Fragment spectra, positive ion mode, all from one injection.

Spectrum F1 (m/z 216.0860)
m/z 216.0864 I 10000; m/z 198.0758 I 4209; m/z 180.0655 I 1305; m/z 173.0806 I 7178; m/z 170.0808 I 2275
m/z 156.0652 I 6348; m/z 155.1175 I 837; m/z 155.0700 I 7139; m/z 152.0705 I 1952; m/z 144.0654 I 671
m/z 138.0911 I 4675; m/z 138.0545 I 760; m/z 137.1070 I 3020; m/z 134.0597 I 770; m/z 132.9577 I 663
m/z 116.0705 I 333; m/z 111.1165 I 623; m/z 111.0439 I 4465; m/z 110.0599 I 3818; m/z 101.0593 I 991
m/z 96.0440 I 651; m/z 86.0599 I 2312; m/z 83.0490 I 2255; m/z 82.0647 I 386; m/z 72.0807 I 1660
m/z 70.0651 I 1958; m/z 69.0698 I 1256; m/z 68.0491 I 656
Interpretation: Ion formula C9H14NO5+; adduct and structure open. (p = 0.96). RT 1.3 min.
Fragment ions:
216.0864 C9H14NO5+ precursor
198.0758 C9H12NO4+
180.0655 C9H10NO3+
173.0806 C8H13O4+
170.0808 C8H12NO3+
156.0652 C7H10NO3+
155.0700 C8H11O3+
152.0705 C8H10NO2+
144.0654 C6H10NO3+
138.0911 C8H12NO+
138.0545 C7H8NO2+
134.0597 C8H8NO+
116.0705 C5H10NO2+
111.0439 C6H7O2+
110.0599 C6H8NO+
101.0593 C5H9O2+
96.0440 C5H6NO+
86.0599 C4H8NO+
83.0490 C5H7O+
82.0647 C5H8N+
72.0807 C4H10N+
70.0651 C4H8N+
69.0698 C5H9+
68.0491 C4H6N+

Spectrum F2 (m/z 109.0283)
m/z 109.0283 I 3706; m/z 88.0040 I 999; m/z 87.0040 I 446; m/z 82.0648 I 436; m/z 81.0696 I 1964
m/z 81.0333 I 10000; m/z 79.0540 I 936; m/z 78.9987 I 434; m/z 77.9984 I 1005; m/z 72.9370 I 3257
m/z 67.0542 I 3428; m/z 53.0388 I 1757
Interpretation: Ion formula C6H5O2+; adduct and structure open. (p = 0.96). RT 1.3 min.
Structure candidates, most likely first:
0.27 1,4-benzoquinone, O=C1C=CC(=O)C=C1 as [M+H]+
0.16 1,2-Benzoquinone, O=C1C=CC=CC1=O as [M+H]+
0.04 Pyrogallol, Oc1cccc(O)c1O as [M+H-H2O]+
0.04 Hydroxyquinol, Oc1ccc(O)c(O)c1 as [M+H-H2O]+
0.49 not listed
Fragment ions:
109.0283 C6H5O2+ precursor
81.0333 C5H5O+
53.0388 C4H5+

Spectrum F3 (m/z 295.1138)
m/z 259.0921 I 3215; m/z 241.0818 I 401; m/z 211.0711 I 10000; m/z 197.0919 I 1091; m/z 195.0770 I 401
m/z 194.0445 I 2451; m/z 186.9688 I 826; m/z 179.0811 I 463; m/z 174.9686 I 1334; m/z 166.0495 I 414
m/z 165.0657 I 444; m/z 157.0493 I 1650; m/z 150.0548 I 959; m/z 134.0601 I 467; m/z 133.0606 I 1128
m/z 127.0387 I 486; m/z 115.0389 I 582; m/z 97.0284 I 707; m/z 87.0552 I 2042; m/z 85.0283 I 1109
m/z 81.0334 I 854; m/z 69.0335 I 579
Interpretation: Likely formula C10H18N2O8 ([M+H]+, ion C10H19N2O8+). (p = 0.95). RT 1.3 min.
Structure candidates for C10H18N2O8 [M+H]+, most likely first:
0.31 Fructose-asparagine, NC(=O)CC(NCC(=O)C(O)C(O)C(O)CO)C(=O)O
0.04 NC(=O)CC(NCC1(O)OCC(O)C(O)C1O)C(=O)O
0.04 NC(=O)CC(NC(C=O)C(O)C(O)C(O)CO)C(=O)O (in silico)
0.61 not listed
Fragment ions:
259.0921 C10H15N2O6+
241.0818 C10H13N2O5+
211.0711 C9H11N2O4+
197.0919 C9H13N2O3+
195.0770 C9H11N2O3+
194.0445 C9H8NO4+
179.0811 C9H11N2O2+
166.0495 C8H8NO3+
165.0657 C8H9N2O2+
157.0493 C7H9O4+
150.0548 C8H8NO2+
134.0601 C8H8NO+
133.0606 C4H9N2O3+
127.0387 C6H7O3+
115.0389 C5H7O3+
97.0284 C5H5O2+
87.0552 C3H7N2O+
85.0283 C4H5O2+
81.0334 C5H5O+
69.0335 C4H5O+

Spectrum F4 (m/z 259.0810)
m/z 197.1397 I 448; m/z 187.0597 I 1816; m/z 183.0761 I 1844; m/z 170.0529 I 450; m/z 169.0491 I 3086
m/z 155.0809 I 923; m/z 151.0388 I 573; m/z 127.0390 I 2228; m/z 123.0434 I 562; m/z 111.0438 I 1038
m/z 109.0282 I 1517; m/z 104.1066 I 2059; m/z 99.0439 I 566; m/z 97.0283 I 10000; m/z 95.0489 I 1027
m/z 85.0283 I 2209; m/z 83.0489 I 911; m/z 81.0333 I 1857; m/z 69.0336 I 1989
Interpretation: Ion formula C11H15O7+; adduct and structure open. (p = 0.99). RT 1.3 min.
Fragment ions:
187.0597 C8H11O5+
169.0491 C8H9O4+
151.0388 C8H7O3+
127.0390 C6H7O3+
123.0434 C7H7O2+
111.0438 C6H7O2+
109.0282 C6H5O2+
99.0439 C5H7O2+
97.0283 C5H5O2+
95.0489 C6H7O+
85.0283 C4H5O2+
83.0489 C5H7O+
81.0333 C5H5O+
69.0336 C4H5O+

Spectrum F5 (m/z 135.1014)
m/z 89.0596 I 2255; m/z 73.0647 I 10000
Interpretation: Likely formula C6H14O3 ([M+H]+, ion C6H15O3+). Class: Organooxygen compounds. (p = 1.00). RT 1.4 min.
Structure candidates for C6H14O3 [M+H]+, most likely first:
0.60 2-(2-Ethoxyethoxy)ethanol, CCOCCOCCO
0.40 not listed
Fragment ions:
89.0596 C4H9O2+
73.0647 C4H9O+

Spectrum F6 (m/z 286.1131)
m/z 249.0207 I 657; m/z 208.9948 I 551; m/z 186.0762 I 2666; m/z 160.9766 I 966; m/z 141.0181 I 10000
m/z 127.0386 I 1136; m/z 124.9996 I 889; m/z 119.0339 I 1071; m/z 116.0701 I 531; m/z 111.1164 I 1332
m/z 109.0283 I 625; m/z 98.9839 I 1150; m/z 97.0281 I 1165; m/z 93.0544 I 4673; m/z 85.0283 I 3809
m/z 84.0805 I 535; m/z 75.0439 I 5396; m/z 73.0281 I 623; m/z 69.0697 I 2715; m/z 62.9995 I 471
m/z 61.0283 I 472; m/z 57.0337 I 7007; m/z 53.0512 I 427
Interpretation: Ion formula C9H20NO9+; adduct and structure open. (p = 1.00). RT 1.5 min.
Fragment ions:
186.0762 C8H12NO4+
141.0181 C6H5O4+
127.0386 C6H7O3+
119.0339 C4H7O4+
111.1164 C8H15+
109.0283 C6H5O2+
97.0281 C5H5O2+
93.0544 C3H9O3+
85.0283 C4H5O2+
75.0439 C3H7O2+
73.0281 C3H5O2+
69.0697 C5H9+
61.0283 C2H5O2+
57.0337 C3H5O+

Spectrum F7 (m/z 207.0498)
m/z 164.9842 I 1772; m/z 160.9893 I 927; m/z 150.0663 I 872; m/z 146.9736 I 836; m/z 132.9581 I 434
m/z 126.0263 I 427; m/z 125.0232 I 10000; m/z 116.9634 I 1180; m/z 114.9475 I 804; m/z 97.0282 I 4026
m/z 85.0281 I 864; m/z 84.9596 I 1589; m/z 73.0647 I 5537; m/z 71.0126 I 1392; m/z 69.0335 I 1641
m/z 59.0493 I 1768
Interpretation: Likely formula C7H10O7 ([M+H]+, ion C7H11O7+). (p = 0.96). RT 1.5 min.
Fragment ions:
125.0232 C6H5O3+
97.0282 C5H5O2+
85.0281 C4H5O2+
73.0647 C4H9O+
71.0126 C3H3O2+
69.0335 C4H5O+
59.0493 C3H7O+

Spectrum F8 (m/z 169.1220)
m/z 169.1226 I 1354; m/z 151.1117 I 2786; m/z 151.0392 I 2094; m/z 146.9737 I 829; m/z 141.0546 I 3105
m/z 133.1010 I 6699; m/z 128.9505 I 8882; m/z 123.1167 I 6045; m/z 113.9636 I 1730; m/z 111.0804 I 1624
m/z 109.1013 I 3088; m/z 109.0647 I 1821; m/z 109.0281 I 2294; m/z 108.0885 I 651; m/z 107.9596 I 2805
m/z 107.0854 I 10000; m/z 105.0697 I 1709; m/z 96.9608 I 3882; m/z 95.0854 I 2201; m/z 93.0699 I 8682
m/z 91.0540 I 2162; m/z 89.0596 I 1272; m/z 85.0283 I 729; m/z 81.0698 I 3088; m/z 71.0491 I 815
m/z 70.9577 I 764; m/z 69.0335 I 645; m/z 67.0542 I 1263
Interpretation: Likely formula C10H16O2 ([M+H]+, ion C10H17O2+). (p = 0.93). RT 1.6 min.
Fragment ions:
169.1226 C10H17O2+ precursor
151.1117 C10H15O+
133.1010 C10H13+
123.1167 C9H15+
111.0804 C7H11O+
109.1013 C8H13+
109.0647 C7H9O+
107.0854 C8H11+
105.0697 C8H9+
95.0854 C7H11+
93.0699 C7H9+
91.0540 C7H7+
85.0283 C4H5O2+
81.0698 C6H9+
71.0491 C4H7O+
69.0335 C4H5O+
67.0542 C5H7+

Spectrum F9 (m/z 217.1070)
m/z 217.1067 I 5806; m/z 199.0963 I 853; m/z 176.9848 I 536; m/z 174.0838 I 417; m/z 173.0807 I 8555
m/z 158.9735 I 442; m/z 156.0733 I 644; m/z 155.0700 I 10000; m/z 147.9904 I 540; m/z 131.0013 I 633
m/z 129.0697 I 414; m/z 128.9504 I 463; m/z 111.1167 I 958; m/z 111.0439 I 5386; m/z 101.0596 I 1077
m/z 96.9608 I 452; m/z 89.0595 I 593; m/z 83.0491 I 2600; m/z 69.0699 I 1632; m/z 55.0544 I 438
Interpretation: Ion formula C10H17O5+; adduct and structure open. (p = 0.99). RT 1.6 min.
Fragment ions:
217.1067 C10H17O5+ precursor
199.0963 C10H15O4+
173.0807 C8H13O4+
155.0700 C8H11O3+
111.1167 C8H15+
111.0439 C6H7O2+
101.0596 C5H9O2+
89.0595 C4H9O2+
83.0491 C5H7O+
69.0699 C5H9+
55.0544 C4H7+

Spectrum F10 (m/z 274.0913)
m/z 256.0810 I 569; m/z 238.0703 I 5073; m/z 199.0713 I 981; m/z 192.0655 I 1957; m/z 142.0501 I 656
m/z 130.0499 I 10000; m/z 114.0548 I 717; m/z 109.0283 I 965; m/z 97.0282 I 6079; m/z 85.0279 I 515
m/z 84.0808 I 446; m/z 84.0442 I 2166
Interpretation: Ion formula C11H16NO7+; adduct and structure open. Class: Carboxylic acids and derivatives. (p = 0.99). RT 1.6 min.
Structure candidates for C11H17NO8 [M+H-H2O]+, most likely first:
0.12 N-Fructosyl pyroglutamate, O=C(O)C1CCC(=O)N1CC1(O)OC(CO)C(O)C1O
0.07 O=C(O)C1CCC(=O)N1CC1(O)OCC(O)C(O)C1O
0.04 O=C(CN1C(=O)CCC1C(=O)O)C(O)C(O)C(O)CO
0.77 not listed
Fragment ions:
256.0810 C11H14NO6+
238.0703 C11H12NO5+
192.0655 C10H10NO3+
142.0501 C6H8NO3+
130.0499 C5H8NO3+
114.0548 C5H8NO2+
109.0283 C6H5O2+
97.0282 C5H5O2+
85.0279 C4H5O2+
84.0808 C5H10N+
84.0442 C4H6NO+

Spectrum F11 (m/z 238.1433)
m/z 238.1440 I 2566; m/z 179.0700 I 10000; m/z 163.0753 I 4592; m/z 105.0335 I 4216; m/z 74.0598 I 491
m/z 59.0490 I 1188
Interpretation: Ion formula C13H20NO3+; adduct and structure open. (p = 0.96). RT 1.6 min.
Structure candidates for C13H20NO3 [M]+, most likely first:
0.10 C[N+](C)(C)CC(O)CC(=O)Oc1ccccc1
0.90 not listed
Fragment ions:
238.1440 C13H20NO3+ precursor
179.0700 C10H11O3+
163.0753 C10H11O2+
105.0335 C7H5O+
74.0598 C3H8NO+
59.0490 C3H7O+

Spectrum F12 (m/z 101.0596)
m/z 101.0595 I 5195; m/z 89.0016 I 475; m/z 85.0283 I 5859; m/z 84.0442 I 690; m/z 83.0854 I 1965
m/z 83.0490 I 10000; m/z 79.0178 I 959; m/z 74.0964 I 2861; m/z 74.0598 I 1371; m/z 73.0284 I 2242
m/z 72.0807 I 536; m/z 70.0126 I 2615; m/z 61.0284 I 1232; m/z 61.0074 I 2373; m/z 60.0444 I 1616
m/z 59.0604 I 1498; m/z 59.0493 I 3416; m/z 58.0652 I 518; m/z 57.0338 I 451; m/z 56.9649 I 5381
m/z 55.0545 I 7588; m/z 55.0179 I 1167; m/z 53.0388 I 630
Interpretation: Ion formula C5H9O2+; adduct and structure open. May be an in-source fragment. (p = 1.00). RT 1.7 min.
Fragment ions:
101.0595 C5H9O2+ precursor
85.0283 C4H5O2+
83.0490 C5H7O+
73.0284 C3H5O2+
61.0284 C2H5O2+
59.0493 C3H7O+
57.0338 C3H5O+
55.0545 C4H7+
55.0179 C3H3O+
53.0388 C4H5+

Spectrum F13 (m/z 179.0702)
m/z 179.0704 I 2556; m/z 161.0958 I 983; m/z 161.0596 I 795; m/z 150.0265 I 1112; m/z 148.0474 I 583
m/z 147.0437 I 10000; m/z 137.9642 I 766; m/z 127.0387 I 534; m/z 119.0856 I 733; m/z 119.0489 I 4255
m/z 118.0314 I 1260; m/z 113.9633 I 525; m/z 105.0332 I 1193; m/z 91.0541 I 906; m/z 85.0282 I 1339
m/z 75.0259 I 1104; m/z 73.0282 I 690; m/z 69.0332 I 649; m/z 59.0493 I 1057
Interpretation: Ion formula C10H11O3+; adduct and structure open. (p = 1.00). RT 1.7 min.
Fragment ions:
179.0704 C10H11O3+ precursor
161.0596 C10H9O2+
147.0437 C9H7O2+
127.0387 C6H7O3+
119.0489 C8H7O+
105.0332 C7H5O+
91.0541 C7H7+
85.0282 C4H5O2+
73.0282 C3H5O2+
69.0332 C4H5O+
59.0493 C3H7O+

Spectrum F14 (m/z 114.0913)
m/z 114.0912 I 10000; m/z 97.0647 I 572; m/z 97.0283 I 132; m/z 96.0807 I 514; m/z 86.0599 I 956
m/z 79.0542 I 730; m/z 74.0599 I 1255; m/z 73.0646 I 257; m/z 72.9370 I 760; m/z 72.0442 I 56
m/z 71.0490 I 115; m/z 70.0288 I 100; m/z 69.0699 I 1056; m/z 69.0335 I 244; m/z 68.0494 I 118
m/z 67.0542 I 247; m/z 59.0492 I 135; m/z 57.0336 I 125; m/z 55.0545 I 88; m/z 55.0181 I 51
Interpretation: Ion formula C6H12NO+; adduct and structure open. (p = 1.00). RT 1.7 min.
Fragment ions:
114.0912 C6H12NO+ precursor
97.0647 C6H9O+
96.0807 C6H10N+
86.0599 C4H8NO+
79.0542 C6H7+
74.0599 C3H8NO+
73.0646 C4H9O+
72.0442 C3H6NO+
71.0490 C4H7O+
70.0288 C3H4NO+
69.0699 C5H9+
69.0335 C4H5O+
68.0494 C4H6N+
67.0542 C5H7+
59.0492 C3H7O+
57.0336 C3H5O+
55.0545 C4H7+
55.0181 C3H3O+

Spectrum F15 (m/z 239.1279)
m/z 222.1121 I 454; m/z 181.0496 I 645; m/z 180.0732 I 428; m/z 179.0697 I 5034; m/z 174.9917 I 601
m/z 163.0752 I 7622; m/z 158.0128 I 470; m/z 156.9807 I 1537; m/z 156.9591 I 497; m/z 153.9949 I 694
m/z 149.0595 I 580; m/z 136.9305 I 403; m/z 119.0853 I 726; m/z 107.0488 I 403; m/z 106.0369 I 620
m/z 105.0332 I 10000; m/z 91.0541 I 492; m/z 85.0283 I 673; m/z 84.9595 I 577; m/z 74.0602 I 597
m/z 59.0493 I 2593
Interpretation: Likely formula C13H18O4 ([M+H]+, ion C13H19O4+). (p = 0.92). RT 1.7 min.
Structure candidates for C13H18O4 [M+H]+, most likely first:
0.14 2-[2-(2-methoxyethoxy)ethoxy]-1-phenylethanone, COCCOCCOCC(=O)c1ccccc1
0.09 1-(2-hydroxypropoxy)propan-2-yl benzoate, CC(O)COCC(C)OC(=O)c1ccccc1
0.77 not listed
Fragment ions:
181.0496 C9H9O4+
179.0697 C10H11O3+
163.0752 C10H11O2+
149.0595 C9H9O2+
119.0853 C9H11+
107.0488 C7H7O+
105.0332 C7H5O+
91.0541 C7H7+
85.0283 C4H5O2+
59.0493 C3H7O+

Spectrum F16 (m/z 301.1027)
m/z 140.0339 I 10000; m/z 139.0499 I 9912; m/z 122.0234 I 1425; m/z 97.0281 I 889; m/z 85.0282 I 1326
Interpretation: Likely formula C12H16N2O7 ([M+H]+, ion C12H17N2O7+). (p = 0.98). RT 1.8 min.
Fragment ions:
140.0339 C6H6NO3+
139.0499 C6H7N2O2+
122.0234 C6H4NO2+
97.0281 C5H5O2+
85.0282 C4H5O2+

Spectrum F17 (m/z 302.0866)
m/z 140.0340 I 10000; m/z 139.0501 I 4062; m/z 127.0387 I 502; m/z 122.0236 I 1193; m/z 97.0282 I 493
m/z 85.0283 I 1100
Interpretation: Likely formula C12H15NO8 ([M+H]+, ion C12H16NO8+). (p = 0.96). RT 1.8 min.
Structure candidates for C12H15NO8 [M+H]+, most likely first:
0.10 O=C(O)c1cn(C2OC(CO)C(O)C(O)C2O)ccc1=O (in silico)
0.07 O=C(O)c1cnccc1OC1OC(CO)C(O)C(O)C1O
0.83 not listed
Fragment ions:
140.0340 C6H6NO3+
127.0387 C6H7O3+
122.0236 C6H4NO2+
97.0282 C5H5O2+
85.0283 C4H5O2+

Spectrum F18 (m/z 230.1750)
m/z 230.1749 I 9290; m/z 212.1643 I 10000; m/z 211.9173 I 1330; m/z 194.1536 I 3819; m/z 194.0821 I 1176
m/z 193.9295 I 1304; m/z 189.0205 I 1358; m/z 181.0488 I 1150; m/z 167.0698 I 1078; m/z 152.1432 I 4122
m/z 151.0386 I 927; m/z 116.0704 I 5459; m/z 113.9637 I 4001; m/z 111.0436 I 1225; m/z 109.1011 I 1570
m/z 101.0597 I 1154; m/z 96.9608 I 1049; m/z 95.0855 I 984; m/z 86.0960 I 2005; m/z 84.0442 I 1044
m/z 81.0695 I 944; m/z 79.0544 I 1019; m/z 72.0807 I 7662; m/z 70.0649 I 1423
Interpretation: Ion formula C12H24NO3+; adduct and structure open. (p = 0.98). RT 1.8 min.
Fragment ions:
230.1749 C12H24NO3+ precursor
212.1643 C12H22NO2+
194.1536 C12H20NO+
152.1432 C10H18N+
116.0704 C5H10NO2+
111.0436 C6H7O2+
109.1011 C8H13+
101.0597 C5H9O2+
95.0855 C7H11+
86.0960 C5H12N+
84.0442 C4H6NO+
81.0695 C6H9+
79.0544 C6H7+
72.0807 C4H10N+
70.0649 C4H8N+

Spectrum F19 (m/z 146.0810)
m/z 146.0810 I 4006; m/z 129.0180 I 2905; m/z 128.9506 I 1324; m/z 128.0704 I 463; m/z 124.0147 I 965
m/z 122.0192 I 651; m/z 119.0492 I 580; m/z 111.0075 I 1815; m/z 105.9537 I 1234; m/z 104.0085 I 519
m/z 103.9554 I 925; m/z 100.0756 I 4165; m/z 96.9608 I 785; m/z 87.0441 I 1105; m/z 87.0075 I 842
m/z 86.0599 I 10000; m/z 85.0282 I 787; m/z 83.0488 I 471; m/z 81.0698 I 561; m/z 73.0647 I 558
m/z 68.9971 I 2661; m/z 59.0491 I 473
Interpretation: Likely formula C6H11NO3 ([M+H]+, ion C6H12NO3+). (p = 0.94). RT 1.9 min.
Structure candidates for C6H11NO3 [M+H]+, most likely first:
0.18 4-acetamidobutanoate, CC(=O)NCCCC(=O)O
0.82 not listed
Fragment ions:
146.0810 C6H12NO3+ precursor
128.0704 C6H10NO2+
100.0756 C5H10NO+
87.0441 C4H7O2+
87.0075 C3H3O3+
86.0599 C4H8NO+
85.0282 C4H5O2+
83.0488 C5H7O+
73.0647 C4H9O+
68.9971 C3HO2+
59.0491 C3H7O+

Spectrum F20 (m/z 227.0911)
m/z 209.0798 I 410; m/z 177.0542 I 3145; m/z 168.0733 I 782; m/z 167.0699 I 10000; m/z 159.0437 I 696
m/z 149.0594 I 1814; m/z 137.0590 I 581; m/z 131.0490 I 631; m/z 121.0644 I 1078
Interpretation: Likely formula C11H14O5 ([M+H]+, ion C11H15O5+). (p = 0.98). RT 1.9 min.
Fragment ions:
209.0798 C11H13O4+
177.0542 C10H9O3+
167.0699 C9H11O3+
159.0437 C10H7O2+
149.0594 C9H9O2+
137.0590 C8H9O2+
131.0490 C9H7O+
121.0644 C8H9O+

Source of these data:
The study covers: Bacteria, Fungi
Mass spectrometer: Q Exactive Plus
Method: reverse phase LC-MS/MS, Q Exactive Plus
Material: wood shavings extract
Extract: 50% methanol soak
Data set: Chemical composition of material extractives influences microbial growth and dynamics on wetted wood materials
